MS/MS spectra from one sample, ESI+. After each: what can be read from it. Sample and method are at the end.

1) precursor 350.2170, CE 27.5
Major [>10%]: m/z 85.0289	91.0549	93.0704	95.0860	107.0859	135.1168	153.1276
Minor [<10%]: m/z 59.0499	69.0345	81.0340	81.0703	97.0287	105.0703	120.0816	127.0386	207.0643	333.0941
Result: Ion C16H32NO7+, likely [M+NH4]+ of C16H28O7; structure open. Likely class: Prenol lipids. Confidence 0.97.
Possible structures for C16H28O7 [M+NH4]+ (probability): CC(C)C1(OC2OC(CO)C(O)C(O)C2O)CC=C(CO)CC1: 5%; CC(C)=CCC(O)C(C)=CCOC1OC(CO)C(O)C(O)C1O: 5%; none of these: 90%
Fragment ions: m/z 153.1276 C10H17O+; m/z 135.1168 C10H15+; m/z 127.0386 C6H7O3+; m/z 107.0859 C8H11+; m/z 105.0703 C8H9+; m/z 97.0287 C5H5O2+; m/z 95.0860 C7H11+; m/z 93.0704 C7H9+; m/z 91.0549 C7H7+; m/z 85.0289 C4H5O2+; m/z 81.0703 C6H9+; m/z 81.0340 C5H5O+; m/z 69.0345 C4H5O+; m/z 59.0499 C3H7O+

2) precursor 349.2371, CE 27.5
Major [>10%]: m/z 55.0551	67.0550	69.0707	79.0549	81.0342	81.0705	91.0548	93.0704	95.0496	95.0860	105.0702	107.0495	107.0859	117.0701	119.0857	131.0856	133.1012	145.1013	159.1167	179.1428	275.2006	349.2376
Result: Ion formula C21H33O4+; adduct and structure open. Confidence 1.00.
Possible structures for C21H34O5 [M+H-H2O]+ (probability): CCC=CCC1C(=O)C=CC1CCCCCCCC(=O)OCC(O)CO: 38%; none of these: 62%
Fragment ions: m/z 349.2376 precursor; m/z 275.2006 C18H27O2+; m/z 179.1428 C12H19O+; m/z 159.1167 C12H15+; m/z 145.1013 C11H13+; m/z 133.1012 C10H13+; m/z 131.0856 C10H11+; m/z 119.0857 C9H11+; m/z 117.0701 C9H9+; m/z 107.0859 C8H11+; m/z 107.0495 C7H7O+; m/z 105.0702 C8H9+; m/z 95.0860 C7H11+; m/z 95.0496 C6H7O+; m/z 93.0704 C7H9+; m/z 91.0548 C7H7+; m/z 81.0705 C6H9+; m/z 81.0342 C5H5O+; m/z 79.0549 C6H7+; m/z 69.0707 C5H9+; m/z 67.0550 C5H7+; m/z 55.0551 C4H7+

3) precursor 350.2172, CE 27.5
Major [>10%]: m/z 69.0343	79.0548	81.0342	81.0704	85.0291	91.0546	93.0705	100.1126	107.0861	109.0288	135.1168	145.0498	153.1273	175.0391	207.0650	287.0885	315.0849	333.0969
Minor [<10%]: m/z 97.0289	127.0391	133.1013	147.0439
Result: Ion C16H32NO7+, likely [M+NH4]+ of C16H28O7; structure open. Likely class: Prenol lipids. Confidence 0.93.
Fragment ions: m/z 175.0391 C10H7O3+; m/z 153.1273 C10H17O+; m/z 147.0439 C9H7O2+; m/z 145.0498 C6H9O4+; m/z 135.1168 C10H15+; m/z 133.1013 C10H13+; m/z 127.0391 C6H7O3+; m/z 109.0288 C6H5O2+; m/z 107.0861 C8H11+; m/z 97.0289 C5H5O2+; m/z 93.0705 C7H9+; m/z 91.0546 C7H7+; m/z 85.0291 C4H5O2+; m/z 81.0704 C6H9+; m/z 81.0342 C5H5O+; m/z 79.0548 C6H7+; m/z 69.0343 C4H5O+

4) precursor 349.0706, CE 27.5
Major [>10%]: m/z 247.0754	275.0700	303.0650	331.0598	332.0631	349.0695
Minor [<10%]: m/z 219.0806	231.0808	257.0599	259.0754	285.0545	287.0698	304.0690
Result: Ion C20H13O6+, likely [M+H]+ of C20H12O6; structure open. Confidence 0.88.
Fragment ions: m/z 349.0695 precursor; m/z 331.0598 C20H11O5+; m/z 303.0650 C19H11O4+; m/z 287.0698 C19H11O3+; m/z 275.0700 C18H11O3+; m/z 259.0754 C18H11O2+; m/z 247.0754 C17H11O2+; m/z 231.0808 C17H11O+; m/z 219.0806 C16H11O+

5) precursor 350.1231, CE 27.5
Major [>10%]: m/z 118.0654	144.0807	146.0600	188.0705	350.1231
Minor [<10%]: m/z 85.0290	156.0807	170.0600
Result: Ion formula C17H20NO7+; adduct and structure open. Confidence 0.91.
Fragment ions: m/z 350.1231 precursor; m/z 188.0705 C11H10NO2+; m/z 170.0600 C11H8NO+; m/z 156.0807 C11H10N+; m/z 146.0600 C9H8NO+; m/z 144.0807 C10H10N+; m/z 118.0654 C8H8N+; m/z 85.0290 C4H5O2+

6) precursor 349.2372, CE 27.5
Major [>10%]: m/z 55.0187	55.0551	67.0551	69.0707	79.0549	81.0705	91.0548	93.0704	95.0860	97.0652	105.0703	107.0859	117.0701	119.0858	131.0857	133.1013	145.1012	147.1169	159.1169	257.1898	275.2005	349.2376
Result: Ion formula C21H33O4+; adduct and structure open. Confidence 1.00.
Fragment ions: m/z 349.2376 precursor; m/z 275.2005 C18H27O2+; m/z 257.1898 C18H25O+; m/z 159.1169 C12H15+; m/z 147.1169 C11H15+; m/z 145.1012 C11H13+; m/z 133.1013 C10H13+; m/z 131.0857 C10H11+; m/z 119.0858 C9H11+; m/z 117.0701 C9H9+; m/z 107.0859 C8H11+; m/z 105.0703 C8H9+; m/z 97.0652 C6H9O+; m/z 95.0860 C7H11+; m/z 93.0704 C7H9+; m/z 91.0548 C7H7+; m/z 81.0705 C6H9+; m/z 79.0549 C6H7+; m/z 69.0707 C5H9+; m/z 67.0551 C5H7+; m/z 55.0551 C4H7+; m/z 55.0187 C3H3O+

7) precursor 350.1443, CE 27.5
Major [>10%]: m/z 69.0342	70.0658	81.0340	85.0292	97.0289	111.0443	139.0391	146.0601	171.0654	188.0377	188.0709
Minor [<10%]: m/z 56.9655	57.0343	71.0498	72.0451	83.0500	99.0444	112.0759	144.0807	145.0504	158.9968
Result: Ion formula C14H24NO9+; adduct and structure open. Likely class: Organooxygen compounds. Confidence 1.00.
Fragment ions: m/z 188.0709 C11H10NO2+; m/z 171.0654 C8H11O4+; m/z 145.0504 C6H9O4+; m/z 139.0391 C7H7O3+; m/z 111.0443 C6H7O2+; m/z 99.0444 C5H7O2+; m/z 97.0289 C5H5O2+; m/z 85.0292 C4H5O2+; m/z 83.0500 C5H7O+; m/z 81.0340 C5H5O+; m/z 71.0498 C4H7O+; m/z 69.0342 C4H5O+; m/z 57.0343 C3H5O+

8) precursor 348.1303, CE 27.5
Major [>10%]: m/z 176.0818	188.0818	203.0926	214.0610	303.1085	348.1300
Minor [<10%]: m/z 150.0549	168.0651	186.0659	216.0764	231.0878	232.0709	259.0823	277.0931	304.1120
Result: Ion formula probably C15H18N5O5+. Confidence 0.64.
Fragment ions: m/z 348.1300 precursor; m/z 303.1085 C14H15N4O4+; m/z 277.0931 C12H13N4O4+; m/z 259.0823 C12H11N4O3+; m/z 231.0878 C11H11N4O2+; m/z 216.0764 C11H10N3O2+; m/z 214.0610 C11H8N3O2+; m/z 188.0818 C10H10N3O+; m/z 186.0659 C10H8N3O+; m/z 176.0818 C9H10N3O+; m/z 168.0651 C8H10NO3+; m/z 150.0549 C8H8NO2+

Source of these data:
Source given for the study: Carya illinoinensis
Mass spectrometer: Q Exactive
Dataset: Reference metabolome of Carya illinoinensis, several tissues, redundant spectra removed
